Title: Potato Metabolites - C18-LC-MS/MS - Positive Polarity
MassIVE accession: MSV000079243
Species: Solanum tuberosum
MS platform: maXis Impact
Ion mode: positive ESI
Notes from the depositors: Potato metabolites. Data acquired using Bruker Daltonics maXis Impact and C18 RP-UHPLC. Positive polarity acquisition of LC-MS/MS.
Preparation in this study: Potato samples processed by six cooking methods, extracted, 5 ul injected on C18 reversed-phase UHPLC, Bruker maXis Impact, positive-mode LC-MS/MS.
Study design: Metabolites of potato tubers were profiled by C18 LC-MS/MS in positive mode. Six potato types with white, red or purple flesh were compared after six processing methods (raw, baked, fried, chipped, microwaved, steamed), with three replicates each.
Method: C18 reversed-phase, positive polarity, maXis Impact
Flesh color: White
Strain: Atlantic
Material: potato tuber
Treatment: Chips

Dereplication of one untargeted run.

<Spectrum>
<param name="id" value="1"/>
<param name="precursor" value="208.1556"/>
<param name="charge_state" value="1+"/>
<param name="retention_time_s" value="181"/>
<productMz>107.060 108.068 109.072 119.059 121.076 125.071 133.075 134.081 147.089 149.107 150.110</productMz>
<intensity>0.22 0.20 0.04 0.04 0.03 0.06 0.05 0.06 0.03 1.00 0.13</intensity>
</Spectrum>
C10H18N5+; most likely C10H17N5 as [M+H]+. No structure assigned.
Peaks:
  107.060 C6H7N2+
  108.068 C6H8N2+•
  133.075 C8H9N2+ (C2H9N3 lost)
  149.107 C9H13N2+ (CH5N3 lost)

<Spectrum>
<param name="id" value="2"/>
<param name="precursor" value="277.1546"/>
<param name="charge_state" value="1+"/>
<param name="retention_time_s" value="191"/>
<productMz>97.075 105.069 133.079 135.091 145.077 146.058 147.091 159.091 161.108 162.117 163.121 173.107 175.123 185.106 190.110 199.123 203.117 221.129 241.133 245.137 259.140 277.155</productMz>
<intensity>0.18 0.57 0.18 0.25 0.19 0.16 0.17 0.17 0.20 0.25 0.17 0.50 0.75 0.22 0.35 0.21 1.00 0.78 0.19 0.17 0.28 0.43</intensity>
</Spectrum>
C15H21N2O3+; most likely C15H20N2O3 as [M+H]+. No structure assigned.
Peaks:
  105.069 C8H9+
  135.091 C8H11N2+
  145.077 C9H9N2+
  147.091 C9H11N2+
  159.091 C10H11N2+
  161.108 C10H13N2+
  173.107 C11H13N2+
  175.123 C11H15N2+
  185.106 C12H13N2+ (C3H8O3 lost)
  190.110 C11H14N2O+•
  199.123 C13H15N2+ (C2H6O3 lost)
  203.117 C12H15N2O+ (C3H6O2 lost)
  221.129 C12H17N2O2+ (C3H4O lost)
  241.133 C15H17N2O+ (2 H2O lost)
  277.155 C15H21N2O3+ precursor

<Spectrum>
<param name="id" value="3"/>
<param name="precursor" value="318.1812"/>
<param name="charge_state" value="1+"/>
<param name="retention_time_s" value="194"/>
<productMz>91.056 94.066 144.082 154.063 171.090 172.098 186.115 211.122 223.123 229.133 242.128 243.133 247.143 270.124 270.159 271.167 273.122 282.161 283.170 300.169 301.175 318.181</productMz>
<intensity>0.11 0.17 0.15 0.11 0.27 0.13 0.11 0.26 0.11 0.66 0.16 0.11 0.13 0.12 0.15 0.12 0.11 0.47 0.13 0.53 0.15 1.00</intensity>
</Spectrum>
Ion formula probably C17H24N3O3+.
Peaks:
  94.066 C6H8N+
  154.063 C8H10O3+•
  172.098 C11H12N2+•
  186.115 C12H14N2+•
  211.122 C14H15N2+
  223.123 C15H15N2+ (C2H9NO3 lost)
  229.133 C14H17N2O+ (C3H7NO2 lost)
  242.128 C14H16N3O+ (C3H8O2 lost)
  247.143 C14H19N2O2+ (C3H5NO lost)
  270.124 C15H16N3O2+ (C2H8O lost)
  270.159 C16H20N3O+ (CH4O2 lost)
  271.167 C16H21N3O+•
  273.122 C15H17N2O3+ (C2H7N lost)
  282.161 C17H20N3O+ (2 H2O lost)
  283.170 C17H21N3O+•
  300.169 C17H22N3O2+ (H2O lost)
  318.181 C17H24N3O3+ precursor

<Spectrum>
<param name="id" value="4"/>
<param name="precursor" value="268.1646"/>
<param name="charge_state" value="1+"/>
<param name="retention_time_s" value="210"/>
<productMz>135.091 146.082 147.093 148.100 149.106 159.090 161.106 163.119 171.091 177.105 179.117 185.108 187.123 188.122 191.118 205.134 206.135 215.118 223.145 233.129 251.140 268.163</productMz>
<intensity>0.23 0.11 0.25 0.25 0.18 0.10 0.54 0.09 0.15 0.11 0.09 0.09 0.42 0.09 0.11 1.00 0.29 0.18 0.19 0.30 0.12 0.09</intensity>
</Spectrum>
Ion formula probably C13H22N3O3+.
Peaks:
  135.091 C8H11N2+
  146.082 C6H12NO3+
  147.093 C9H11N2+
  148.100 C9H12N2+•
  161.106 C10H13N2+
  171.091 C11H11N2+ (C2H11NO3 lost)
  179.117 C10H15N2O+ (C3H7NO2 lost)
  185.108 C12H13N2+ (CH9NO3 lost)
  187.123 C12H15N2+ (CH7NO3 lost)
  191.118 C11H15N2O+ (C2H7NO2 lost)
  205.134 C12H17N2O+ (CH5NO2 lost)
  215.118 C13H15N2O+ (2 H2O + NH3 lost)
  223.145 C12H19N2O2+ (CH3NO lost)
  233.129 C13H17N2O2+ (H2O + NH3 lost)
  251.140 C13H19N2O3+ (NH3 lost)
  268.163 C13H22N3O3+ precursor

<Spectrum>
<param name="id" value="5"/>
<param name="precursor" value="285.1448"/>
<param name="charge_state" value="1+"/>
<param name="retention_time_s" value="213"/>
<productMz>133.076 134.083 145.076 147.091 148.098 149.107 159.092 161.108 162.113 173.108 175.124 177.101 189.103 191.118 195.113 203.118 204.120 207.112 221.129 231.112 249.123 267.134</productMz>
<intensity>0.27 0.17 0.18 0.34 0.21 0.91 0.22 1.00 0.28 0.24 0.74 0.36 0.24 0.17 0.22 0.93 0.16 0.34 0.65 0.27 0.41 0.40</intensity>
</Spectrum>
C13H21N2O5+; most likely C13H20N2O5 as [M+H]+. No structure assigned.
Peaks:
  133.076 C8H9N2+
  134.083 C8H10N2+•
  145.076 C9H9N2+
  147.091 C9H11N2+
  148.098 C6H14NO3+
  149.107 C9H13N2+
  159.092 C10H11N2+
  161.108 C10H13N2+
  173.108 C11H13N2+
  175.124 C11H15N2+
  177.101 C10H13N2O+
  189.103 C11H13N2O+ (C2H8O4 lost)
  191.118 C11H15N2O+ (C2H6O4 lost)
  195.113 C10H15N2O2+ (C3H6O3 lost)
  203.118 C12H15N2O+ (CH6O4 lost)
  207.112 C11H15N2O2+ (C2H6O3 lost)
  221.129 C12H17N2O2+ (CH2O2 + H2O lost)
  231.112 C13H15N2O2+ (3 H2O lost)
  249.123 C13H17N2O3+ (2 H2O lost)
  267.134 C13H19N2O4+ (H2O lost)

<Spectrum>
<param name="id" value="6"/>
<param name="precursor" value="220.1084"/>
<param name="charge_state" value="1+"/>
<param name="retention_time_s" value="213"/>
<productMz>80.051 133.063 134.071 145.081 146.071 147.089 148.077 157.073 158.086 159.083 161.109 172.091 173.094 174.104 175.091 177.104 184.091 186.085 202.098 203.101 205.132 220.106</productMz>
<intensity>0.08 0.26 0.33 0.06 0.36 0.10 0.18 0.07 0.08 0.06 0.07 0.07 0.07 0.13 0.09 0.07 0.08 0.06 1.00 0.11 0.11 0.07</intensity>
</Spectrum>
C11H14N3O2+; most likely C11H13N3O2 as [M+H]+. No structure assigned.
Peaks:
  133.063 C7H7N3+•
  134.071 C7H8N3+ (C4H6O2 lost)
  146.071 C8H8N3+ (C3H6O2 lost)
  148.077 C9H10NO+ (C2H4N2O lost)
  174.104 C10H12N3+ (CH2O2 lost)
  202.098 C11H12N3O+ (H2O lost)
  220.106 C11H14N3O2+ precursor

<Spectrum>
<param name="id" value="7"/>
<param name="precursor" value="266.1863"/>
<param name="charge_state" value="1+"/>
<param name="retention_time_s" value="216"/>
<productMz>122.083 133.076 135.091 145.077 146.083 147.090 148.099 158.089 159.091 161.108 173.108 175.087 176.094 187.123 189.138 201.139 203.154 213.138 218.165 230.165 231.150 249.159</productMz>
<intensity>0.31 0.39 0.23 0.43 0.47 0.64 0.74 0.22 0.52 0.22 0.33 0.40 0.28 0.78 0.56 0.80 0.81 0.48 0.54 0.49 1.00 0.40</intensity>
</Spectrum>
Ion formula probably C14H24N3O2+.
Peaks:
  122.083 C7H10N2+•
  133.076 C8H9N2+
  135.091 C8H11N2+
  145.077 C9H9N2+
  146.083 C9H10N2+•
  148.099 C9H12N2+•
  161.108 C10H13N2+
  173.108 C11H13N2+ (C3H11NO2 lost)
  176.094 C10H12N2O+•
  187.123 C12H15N2+ (C2H9NO2 lost)
  189.138 C12H17N2+ (C2H7NO2 lost)
  201.139 C13H17N2+ (CH7NO2 lost)
  203.154 C13H19N2+ (CH5NO2 lost)
  213.138 C14H17N2+ (2 H2O + NH3 lost)
  218.165 C13H20N3+ (CH4O2 lost)
  230.165 C14H20N3+ (2 H2O lost)
  231.150 C14H19N2O+ (H2O + NH3 lost)
  249.159 C14H21N2O2+ (NH3 lost)

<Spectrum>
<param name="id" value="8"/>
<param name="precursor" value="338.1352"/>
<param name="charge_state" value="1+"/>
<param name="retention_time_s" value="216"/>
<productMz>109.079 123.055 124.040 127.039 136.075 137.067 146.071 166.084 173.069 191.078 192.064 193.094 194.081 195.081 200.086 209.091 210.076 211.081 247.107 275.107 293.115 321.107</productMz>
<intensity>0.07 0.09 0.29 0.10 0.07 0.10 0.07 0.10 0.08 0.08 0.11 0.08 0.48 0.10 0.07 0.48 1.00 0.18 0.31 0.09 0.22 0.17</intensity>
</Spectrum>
Ion formula C15H20N3O6+; adduct and structure open. Class: Carboxylic acids and derivatives.
Peaks:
  123.055 C6H7N2O+
  124.040 C6H6NO2+
  127.039 C6H7O3+
  136.075 C8H10NO+
  146.071 C8H8N3+
  192.064 C10H10NO3+
  194.081 C10H12NO3+
  195.081 C14H11O+
  209.091 C10H13N2O3+
  210.076 C10H12NO4+
  247.107 C13H15N2O3+ (C2H5NO3 lost)
  293.115 C14H17N2O5+ (CH3NO lost)
  321.107 C15H17N2O6+ (NH3 lost)
